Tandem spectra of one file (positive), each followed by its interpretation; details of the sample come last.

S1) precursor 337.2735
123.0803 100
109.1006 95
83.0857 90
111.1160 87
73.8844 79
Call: The ion is C21H37O3+. Retention 179 s. Collision energy 30.
Peak assignments: m/z 123.0803 C8H11O+; m/z 111.1160 C8H15+; m/z 109.1006 C8H13+; m/z 83.0857 C6H11+
Ranked candidates for C21H36O3 [M+H]+: 6-(hexadecan-2-yl)-4-hydroxy-pyran-2-one, CCCCCCCCCCCCCCC(C)c1cc(O)cc(=O)o1, p=0.18; 3-heptadec-1-enyloxolane-2,5-dione, CCCCCCCCCCCCCCCC=CC1CC(=O)OC1=O, p=0.07; C=C(CC)C(C)CC(CC(C)CC(C)C(C)=O)OC(=O)C=C(C)C (in silico), p=0.03; none of these, p=0.72

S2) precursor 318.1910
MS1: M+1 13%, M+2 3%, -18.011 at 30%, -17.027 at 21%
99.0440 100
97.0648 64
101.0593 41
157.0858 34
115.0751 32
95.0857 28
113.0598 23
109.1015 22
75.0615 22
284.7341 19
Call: The ion is C15H28NO6+. Retention 179 s. Collision energy 30.
Peak assignments: m/z 157.0858 C8H13O3+; m/z 115.0751 C6H11O2+; m/z 113.0598 C6H9O2+; m/z 109.1015 C8H13+; m/z 101.0593 C5H9O2+; m/z 99.0440 C5H7O2+; m/z 97.0648 C6H9O+; m/z 95.0857 C7H11+

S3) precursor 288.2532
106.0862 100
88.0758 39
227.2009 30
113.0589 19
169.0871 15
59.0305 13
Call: Lauryl diethanolamide, CCCCCCCCCCCC(=O)N(CCO)CCO or a close isomer (C16H33NO3, [M+H]+). Class: Fatty Acyls. Retention 180 s. Collision energy 30.
Peak assignments: m/z 227.2009 C14H27O2+ (loss of C2H7NO); m/z 113.0589 C6H9O2+; m/z 106.0862 C4H12NO2+; m/z 88.0758 C4H10NO+
Ranked candidates for C16H33NO3 [M+H]+: Lauryl diethanolamide, CCCCCCCCCCCC(=O)N(CCO)CCO, p=0.16; none of these, p=0.84

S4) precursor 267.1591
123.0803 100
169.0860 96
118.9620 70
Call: The ion is C15H23O4+. Retention 180 s. Collision energy 30.
Peak assignments: m/z 169.0860 C9H13O3+ (loss of C6H10O); m/z 123.0803 C8H11O+

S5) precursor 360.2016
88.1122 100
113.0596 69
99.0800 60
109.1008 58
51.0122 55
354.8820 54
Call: The ion is C17H30NO7+. Another ion of the same compound would help confirm this. Retention 180 s. Collision energy 30.
Peak assignments: m/z 113.0596 C6H9O2+; m/z 109.1008 C8H13+; m/z 99.0800 C6H11O+; m/z 88.1122 C5H14N+

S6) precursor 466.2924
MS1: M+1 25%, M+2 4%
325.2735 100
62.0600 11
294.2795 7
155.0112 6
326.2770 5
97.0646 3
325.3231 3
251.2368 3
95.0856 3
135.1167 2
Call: lysophosphatidylethanolamine; LPE 17:1; C22H44NO7P; [M+H]+. The chain is known only by its carbons and double bonds. Retention 181 s. Collision energy 30.
Peak assignments: m/z 325.2735 C20H37O3+; m/z 294.2795 C19H36NO+; m/z 62.0600 C2H8NO+

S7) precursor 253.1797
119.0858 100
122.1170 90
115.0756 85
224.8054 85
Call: The ion is C15H25O3+. Retention 181 s. Collision energy 30.
Peak assignments: m/z 119.0858 C9H11+; m/z 115.0756 C6H11O2+
Ranked candidates for C15H24O3 [M+H]+: Bisacurone, CC(C)=CC(=O)CC(C)C1C=CC(C)(O)C(O)C1, p=0.26; none of these, p=0.74

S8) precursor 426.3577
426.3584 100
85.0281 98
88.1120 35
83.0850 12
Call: The ion is C25H48NO4+. Class: Fatty Acyls. Retention 181 s. Collision energy 30.
Peak assignments: m/z 426.3584 C25H48NO4+ precursor; m/z 88.1120 C5H14N+; m/z 85.0281 C4H5O2+; m/z 83.0850 C6H11+

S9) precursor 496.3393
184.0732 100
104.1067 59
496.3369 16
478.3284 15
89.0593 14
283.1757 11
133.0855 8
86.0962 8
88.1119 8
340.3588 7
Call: The ion is C24H51NO7P+. Class: Glycerophospholipids. Retention 182 s. Collision energy 30.
Peak assignments: m/z 496.3369 C24H51NO7P+ precursor; m/z 478.3284 C24H49NO6P+ (loss of H2O); m/z 184.0732 C5H15NO4P+; m/z 104.1067 C5H14NO+; m/z 88.1119 C5H14N+; m/z 86.0962 C5H12N+

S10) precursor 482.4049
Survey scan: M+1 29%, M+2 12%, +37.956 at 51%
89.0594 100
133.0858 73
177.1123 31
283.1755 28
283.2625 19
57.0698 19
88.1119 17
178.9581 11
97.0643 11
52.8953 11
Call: Ion C25H56NO7+, likely [M+NH4]+ of C25H52O7; structure open. Class: Organooxygen compounds. Retention 183 s. Collision energy 30.
Peak assignments: m/z 283.1755 C12H27O7+; m/z 97.0643 C6H9O+; m/z 57.0698 C4H9+
Ranked candidates for C25H52O7 [M+NH4]+: CCCCCCCCCCCCCOCCOCCOCCOCCOCCOCCO, p=0.28; CCCCCCCCCCCC(C)OCCOCCOCCOCCOCCOCCO (in silico), p=0.06; none of these, p=0.66

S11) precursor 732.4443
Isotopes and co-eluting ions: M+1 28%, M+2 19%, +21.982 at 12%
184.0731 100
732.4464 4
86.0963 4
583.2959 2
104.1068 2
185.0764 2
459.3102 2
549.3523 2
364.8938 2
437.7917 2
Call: Unknown. Retention 183 s. Collision energy 30.

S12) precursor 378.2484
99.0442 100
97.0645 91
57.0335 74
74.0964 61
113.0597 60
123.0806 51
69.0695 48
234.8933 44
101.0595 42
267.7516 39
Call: The ion is C18H36NO7+. Retention 183 s. Collision energy 30.
Peak assignments: m/z 123.0806 C8H11O+; m/z 113.0597 C6H9O2+; m/z 101.0595 C5H9O2+; m/z 99.0442 C5H7O2+; m/z 97.0645 C6H9O+; m/z 74.0964 C4H12N+; m/z 69.0695 C5H9+; m/z 57.0335 C3H5O+

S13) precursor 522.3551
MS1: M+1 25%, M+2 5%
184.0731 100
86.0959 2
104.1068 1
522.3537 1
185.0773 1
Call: The ion is C26H53NO7P+. Class: Glycerophospholipids. Retention 184 s. Collision energy 30.
Peak assignments: m/z 522.3537 C26H53NO7P+ precursor; m/z 184.0731 C5H15NO4P+

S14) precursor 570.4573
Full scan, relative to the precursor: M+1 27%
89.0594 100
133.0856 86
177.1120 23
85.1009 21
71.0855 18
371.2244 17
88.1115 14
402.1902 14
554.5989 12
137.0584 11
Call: Ion C29H64NO9+, likely [M+NH4]+ of C29H60O9; structure open. Class: Organooxygen compounds. Retention 184 s. Collision energy 30.
Peak assignments: m/z 177.1120 C8H17O4+; m/z 133.0856 C6H13O3+; m/z 89.0594 C4H9O2+; m/z 85.1009 C6H13+; m/z 71.0855 C5H11+
Ranked candidates for C29H60O9 [M+NH4]+: CCCCCCCCCCCC(C)OCCOCCOCCOCCOCCOCCOCCOCCO, p=0.26; CCCCCCCCCCCCCOCCOCCOCCOCCOCCOCCOCCOCCO, p=0.14; CCCCCCCCCCC(CC)OCCOCCOCCOCCOCCOCCOCCOCCO (in silico), p=0.04; CCCCCCC(CCCCCC)OCCOCCOCCOCCOCCOCCOCCOCCO (in silico), p=0.03; none of these, p=0.53

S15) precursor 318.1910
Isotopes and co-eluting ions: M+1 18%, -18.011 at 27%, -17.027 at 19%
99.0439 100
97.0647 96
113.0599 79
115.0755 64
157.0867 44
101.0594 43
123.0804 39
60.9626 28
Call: Tentative composition C15H28NO6+. Retention 185 s. Collision energy 30.
Peak assignments: m/z 123.0804 C8H11O+; m/z 115.0755 C6H11O2+; m/z 113.0599 C6H9O2+; m/z 101.0594 C5H9O2+; m/z 99.0439 C5H7O2+; m/z 97.0647 C6H9O+

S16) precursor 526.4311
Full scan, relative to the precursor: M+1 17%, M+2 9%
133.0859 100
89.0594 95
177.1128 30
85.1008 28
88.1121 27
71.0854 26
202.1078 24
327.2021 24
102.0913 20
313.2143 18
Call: The ion is C27H60NO8+. Class: Organooxygen compounds. Retention 185 s. Collision energy 30.
Peak assignments: m/z 202.1078 C9H16NO4+; m/z 85.1008 C6H13+; m/z 71.0854 C5H11+

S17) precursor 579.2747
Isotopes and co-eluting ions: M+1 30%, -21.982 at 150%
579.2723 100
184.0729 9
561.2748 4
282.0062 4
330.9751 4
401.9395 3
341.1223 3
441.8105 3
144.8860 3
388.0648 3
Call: Unknown. Retention 186 s. Collision energy 30.

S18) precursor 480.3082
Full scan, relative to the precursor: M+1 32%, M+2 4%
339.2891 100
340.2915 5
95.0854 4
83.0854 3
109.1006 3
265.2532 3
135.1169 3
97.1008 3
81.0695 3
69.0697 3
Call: Fragments are those of a lysophosphatidylethanolamine. Mass fits LPE 18:1, C23H46NO7P, as [M+H]+. Retention 186 s. Collision energy 30.
Peak assignments: m/z 339.2891 C21H39O3+

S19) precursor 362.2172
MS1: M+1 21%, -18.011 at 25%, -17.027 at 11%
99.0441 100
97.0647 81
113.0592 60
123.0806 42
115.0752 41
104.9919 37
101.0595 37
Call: The ion is C17H32NO7+. Retention 187 s. Collision energy 30.
Peak assignments: m/z 123.0806 C8H11O+; m/z 115.0752 C6H11O2+; m/z 113.0592 C6H9O2+; m/z 101.0595 C5H9O2+; m/z 99.0441 C5H7O2+; m/z 97.0647 C6H9O+

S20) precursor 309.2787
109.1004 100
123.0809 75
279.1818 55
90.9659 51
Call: The ion is C20H37O2+. Retention 187 s. Collision energy 30.
Peak assignments: m/z 123.0809 C8H11O+; m/z 109.1004 C8H13+

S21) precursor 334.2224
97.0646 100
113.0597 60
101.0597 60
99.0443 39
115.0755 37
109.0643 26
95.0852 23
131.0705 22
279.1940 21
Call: The ion is C16H32NO6+. Retention 187 s. Collision energy 30.
Peak assignments: m/z 131.0705 C6H11O3+; m/z 115.0755 C6H11O2+; m/z 113.0597 C6H9O2+; m/z 109.0643 C7H9O+; m/z 101.0597 C5H9O2+; m/z 99.0443 C5H7O2+; m/z 97.0646 C6H9O+; m/z 95.0852 C7H11+

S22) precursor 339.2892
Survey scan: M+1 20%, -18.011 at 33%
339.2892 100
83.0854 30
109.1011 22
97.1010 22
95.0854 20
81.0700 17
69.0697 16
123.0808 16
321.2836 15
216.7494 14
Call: The ion is C21H39O3+. Retention 187 s. Collision energy 30.
Peak assignments: m/z 339.2892 C21H39O3+ precursor; m/z 123.0808 C8H11O+; m/z 109.1011 C8H13+; m/z 97.1010 C7H13+; m/z 95.0854 C7H11+; m/z 83.0854 C6H11+; m/z 81.0700 C6H9+; m/z 69.0697 C5H9+

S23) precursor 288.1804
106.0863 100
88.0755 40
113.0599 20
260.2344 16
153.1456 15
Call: The ion is C14H26NO5+. Retention 187 s. Collision energy 30.
Peak assignments: m/z 113.0599 C6H9O2+; m/z 106.0863 C4H12NO2+; m/z 88.0755 C4H10NO+

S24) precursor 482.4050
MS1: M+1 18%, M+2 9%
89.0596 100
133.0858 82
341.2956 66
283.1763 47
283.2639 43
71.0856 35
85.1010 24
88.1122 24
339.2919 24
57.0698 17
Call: The ion is C25H56NO7+. Class: Organooxygen compounds. Retention 188 s. Collision energy 30.
Peak assignments: m/z 85.1010 C6H13+; m/z 71.0856 C5H11+; m/z 57.0698 C4H9+

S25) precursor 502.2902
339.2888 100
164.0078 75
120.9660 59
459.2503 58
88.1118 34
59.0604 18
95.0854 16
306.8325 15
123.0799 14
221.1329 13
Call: Ion C23H46NNaO7P+, likely [M+Na]+ of C23H46NO7P; structure open. Class: Glycerophospholipids. Retention 189 s. Collision energy 30.
Peak assignments: m/z 339.2888 C21H39O3+; m/z 221.1329 C17H17+; m/z 164.0078 C2H8NNaO4P+; m/z 123.0799 C8H11O+; m/z 95.0854 C7H11+; m/z 88.1118 C5H14N+

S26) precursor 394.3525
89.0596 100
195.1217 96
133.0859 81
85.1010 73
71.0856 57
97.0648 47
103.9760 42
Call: Ion C21H48NO5+, likely [M+NH4]+ of C21H44O5; structure open. Class: Organooxygen compounds. Retention 189 s. Collision energy 30.
Peak assignments: m/z 195.1217 C8H19O5+; m/z 97.0648 C6H9O+; m/z 85.1010 C6H13+; m/z 71.0856 C5H11+
Ranked candidates for C21H44O5 [M+NH4]+: 2-[2-[2-(2-tridecoxyethoxy)ethoxy]ethoxy]ethanol, CCCCCCCCCCCCCOCCOCCOCCOCCO, p=0.30; 2-[2-[2-[2-(11-methyldodecoxy)ethoxy]ethoxy]ethoxy]ethanol, CC(C)CCCCCCCCCCOCCOCCOCCOCCO, p=0.05; none of these, p=0.65

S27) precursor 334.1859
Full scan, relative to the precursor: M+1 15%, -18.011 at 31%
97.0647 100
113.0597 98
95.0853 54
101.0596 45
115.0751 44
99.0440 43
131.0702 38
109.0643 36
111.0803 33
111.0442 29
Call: The ion is C15H28NO7+. Retention 190 s. Collision energy 30.
Peak assignments: m/z 131.0702 C6H11O3+; m/z 115.0751 C6H11O2+; m/z 113.0597 C6H9O2+; m/z 111.0803 C7H11O+; m/z 111.0442 C6H7O2+; m/z 109.0643 C7H9O+; m/z 101.0596 C5H9O2+; m/z 99.0440 C5H7O2+; m/z 97.0647 C6H9O+; m/z 95.0853 C7H11+

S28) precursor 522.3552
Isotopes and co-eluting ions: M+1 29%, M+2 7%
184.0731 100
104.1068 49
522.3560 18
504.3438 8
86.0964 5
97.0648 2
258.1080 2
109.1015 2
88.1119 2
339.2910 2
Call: Lipid: LPC 18:1 (C26H52NO7P, [M+H]+). Double-bond position and branching are not determined. Retention 190 s. Collision energy 30.
Peak assignments: m/z 522.3560 C26H53NO7P+ precursor; m/z 504.3438 C26H51NO6P+ (loss of H2O); m/z 184.0731 C5H15NO4P+; m/z 104.1068 C5H14NO+; m/z 86.0964 C5H12N+

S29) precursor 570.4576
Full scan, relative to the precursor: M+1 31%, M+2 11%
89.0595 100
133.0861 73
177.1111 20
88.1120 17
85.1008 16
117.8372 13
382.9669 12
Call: Ion C29H64NO9+, likely [M+NH4]+ of C29H60O9; structure open. Class: Organooxygen compounds. Retention 190 s. Collision energy 30.
Peak assignments: m/z 177.1111 C8H17O4+; m/z 133.0861 C6H13O3+; m/z 89.0595 C4H9O2+; m/z 85.1008 C6H13+
Ranked candidates for C29H60O9 [M+NH4]+: CCCCCCCCCCCC(C)OCCOCCOCCOCCOCCOCCOCCOCCO, p=0.26; CCCCCCCCCCCCCOCCOCCOCCOCCOCCOCCOCCOCCO, p=0.14; CCCCCCCCCCC(CC)OCCOCCOCCOCCOCCOCCOCCOCCO (in silico), p=0.04; CCCCCCC(CCCCCC)OCCOCCOCCOCCOCCOCCOCCOCCO (in silico), p=0.03; none of these, p=0.53

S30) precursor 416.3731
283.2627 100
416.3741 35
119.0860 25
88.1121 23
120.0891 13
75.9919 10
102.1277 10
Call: The ion is C24H50NO4+. Retention 191 s. Collision energy 30.
Peak assignments: m/z 416.3741 C24H50NO4+ precursor; m/z 283.2627 C18H35O2+; m/z 119.0860 C9H11+; m/z 102.1277 C6H16N+; m/z 88.1121 C5H14N+

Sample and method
Source: Caenorhabditis elegans
Instrument: Thermo Orbitrap ID-X Tribrid
Study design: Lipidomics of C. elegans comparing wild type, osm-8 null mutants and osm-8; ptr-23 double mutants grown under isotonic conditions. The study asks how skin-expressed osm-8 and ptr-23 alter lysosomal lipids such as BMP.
Run details: time: day 1 adult; medium: NGM plates with OP50, 51 mM NaCl; genotype: osm-8(dr170) mutant; material: whole worms (day 1 adults); method: positive mode lipidomics, C18
Dataset: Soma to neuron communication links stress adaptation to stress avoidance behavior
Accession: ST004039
